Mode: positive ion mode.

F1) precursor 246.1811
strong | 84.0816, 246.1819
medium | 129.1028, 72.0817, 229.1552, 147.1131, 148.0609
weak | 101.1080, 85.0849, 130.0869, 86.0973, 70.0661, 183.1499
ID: Tentative: Lysylvaline (C11H23N3O3, [M+H]+), CC(C)C(NC(=O)C(N)CCCCN)C(=O)O, or a close isomer. Belongs to Carboxylic acids and derivatives. It comes off at 13.7 min.
Peaks: m/z 246.1819 C11H24N3O3+ (precursor); m/z 229.1552 C11H21N2O3+ (NH3 lost); m/z 183.1499 C10H19N2O+ (CH5NO2 lost); m/z 147.1131 C6H15N2O2+ (C5H9NO lost); m/z 130.0869 C6H12NO2+; m/z 129.1028 C6H13N2O+; m/z 101.1080 C5H13N2+; m/z 86.0973 C5H12N+; m/z 84.0816 C5H10N+; m/z 72.0817 C4H10N+; m/z 70.0661 C4H8N+

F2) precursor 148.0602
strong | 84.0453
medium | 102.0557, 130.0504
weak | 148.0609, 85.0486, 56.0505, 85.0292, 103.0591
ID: Putatively glutamic acid (C5H9NO4, [M+H]+): OC(=O)C(N)CCC(=O)O. (Organic acids and derivatives > Carboxylic acids and derivatives). It comes off at 13.7 min.
Peaks: m/z 148.0609 C5H10NO4+ (precursor); m/z 130.0504 C5H8NO3+ (H2O lost); m/z 102.0557 C4H8NO2+ (CH2O2 lost); m/z 85.0292 C4H5O2+ (CH5NO2 lost); m/z 84.0453 C4H6NO+ (CH2O2 + H2O lost); m/z 56.0505 C3H6N+ (C2H4O4 lost)

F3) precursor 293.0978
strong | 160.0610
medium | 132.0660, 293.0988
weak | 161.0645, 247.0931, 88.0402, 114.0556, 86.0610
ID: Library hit: EDTA; C10H16N2O8; [M+H]+; O=C(O)CN(CCN(CC(=O)O)CC(=O)O)CC(=O)O. It comes off at 15.0 min.
Peaks: m/z 293.0988 C10H17N2O8+ (precursor); m/z 247.0931 C9H15N2O6+ (CH2O2 lost); m/z 160.0610 C6H10NO4+ (*CCN(CC(=O)O)CC(=O)O); m/z 132.0660 C5H10NO3+; m/z 114.0556 C5H8NO2+; m/z 88.0402 C3H6NO2+; m/z 86.0610 C4H8NO+

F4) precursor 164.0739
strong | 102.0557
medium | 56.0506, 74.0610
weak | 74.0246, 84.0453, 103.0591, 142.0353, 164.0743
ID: Level 2: S-methylmethionine | C6H14NO2S | [M]+ | C[S+](C)CCC(N)C(=O)O. Compound class: Carboxylic acids and derivatives. It comes off at 17.5 min.
Peaks: m/z 164.0743 C6H14NO2S+ (precursor); m/z 102.0557 C4H8NO2+ (*CCC(N)C(=O)O); m/z 84.0453 C4H6NO+ (C2H8OS lost); m/z 74.0610 C3H8NO+ (C3H6OS lost); m/z 74.0246 C2H4NO2+ (C4H10S lost); m/z 56.0506 C3H6N+

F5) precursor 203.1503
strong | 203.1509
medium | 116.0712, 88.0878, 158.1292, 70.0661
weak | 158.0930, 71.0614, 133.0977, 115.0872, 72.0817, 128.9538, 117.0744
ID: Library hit: N,N-dimethylarginine; C8H18N4O2; [M+H]+; CN(C)C(N)=NCCCC(N)C(=O)O. Class: Organic acids and derivatives / Carboxylic acids and derivatives. It comes off at 17.6 min.
Peaks: m/z 203.1509 C8H19N4O2+ (precursor); m/z 158.1292 C7H16N3O+ (CH3NO lost); m/z 158.0930 C6H12N3O2+ (C2H7N lost); m/z 133.0977 C5H13N2O2+ (C3H6N2 lost); m/z 116.0712 C5H10NO2+ (*CCCC(N)C(=O)O); m/z 115.0872 C5H11N2O+ (C3H8N2O lost); m/z 88.0878 C3H10N3+; m/z 72.0817 C4H10N+; m/z 71.0614 C3H7N2+; m/z 70.0661 C4H8N+

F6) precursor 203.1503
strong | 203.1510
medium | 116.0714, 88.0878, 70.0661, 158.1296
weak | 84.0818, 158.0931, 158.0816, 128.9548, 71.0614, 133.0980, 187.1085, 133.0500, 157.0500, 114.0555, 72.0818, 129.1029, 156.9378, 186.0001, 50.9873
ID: C8H18N4O2, [M+H]+: N,N-dimethylarginine or an isomer (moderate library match). CN(C)C(N)=NCCCC(N)C(=O)O. Class: Carboxylic acids and derivatives. It comes off at 17.9 min.
Peaks: m/z 203.1510 C8H19N4O2+ (precursor); m/z 158.1296 C7H16N3O+ (CH3NO lost); m/z 158.0931 C6H12N3O2+ (C2H7N lost); m/z 133.0980 C5H13N2O2+ (C3H6N2 lost); m/z 116.0714 C5H10NO2+ (C3H9N3 lost); m/z 88.0878 C3H10N3+; m/z 72.0818 C4H10N+; m/z 71.0614 C3H7N2+; m/z 70.0661 C4H8N+

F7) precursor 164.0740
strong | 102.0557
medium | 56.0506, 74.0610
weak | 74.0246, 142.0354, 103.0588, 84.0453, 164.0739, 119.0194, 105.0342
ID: Putatively S-methylmethionine (C6H14NO2S, [M]+): C[S+](C)CCC(N)C(=O)O. It comes off at 18.1 min.
Peaks: m/z 164.0739 C6H14NO2S+ (precursor); m/z 102.0557 C4H8NO2+ (*CCC(N)C(=O)O); m/z 84.0453 C4H6NO+ (C2H8OS lost); m/z 74.0610 C3H8NO+ (C3H6OS lost); m/z 74.0246 C2H4NO2+ (C4H10S lost); m/z 56.0506 C3H6N+

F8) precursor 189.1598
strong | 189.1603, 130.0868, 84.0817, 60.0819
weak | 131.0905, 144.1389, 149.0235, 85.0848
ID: C9H20N2O2, seen as [M+H]+. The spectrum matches Nepsilon,nepsilon,nepsilon-trimethyllysine, C[N+](C)(C)CCCCC(N)C(=O)[O-] (MSI level 2). It comes off at 18.2 min.
Peaks: m/z 189.1603 C9H21N2O2+ (precursor); m/z 144.1389 C8H18NO+ (CH3NO lost); m/z 130.0868 C6H12NO2+ (C3H9N lost); m/z 84.0817 C5H10N+; m/z 60.0819 C3H10N+ protonated trimethylamine

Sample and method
MS platform: Q Exactive
Preparation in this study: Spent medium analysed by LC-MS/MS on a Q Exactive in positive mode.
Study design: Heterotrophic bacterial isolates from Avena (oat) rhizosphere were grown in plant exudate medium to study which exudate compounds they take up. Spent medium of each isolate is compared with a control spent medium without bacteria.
Sample metadata: run type: medium control; method: Q Exactive, positive mode, LC-MS/MS; material: spent medium; treatment: no bacteria (control)
Study: Avena isolates exudates uptake
Tags: Avena, isolates, exudates, uptake
Accession: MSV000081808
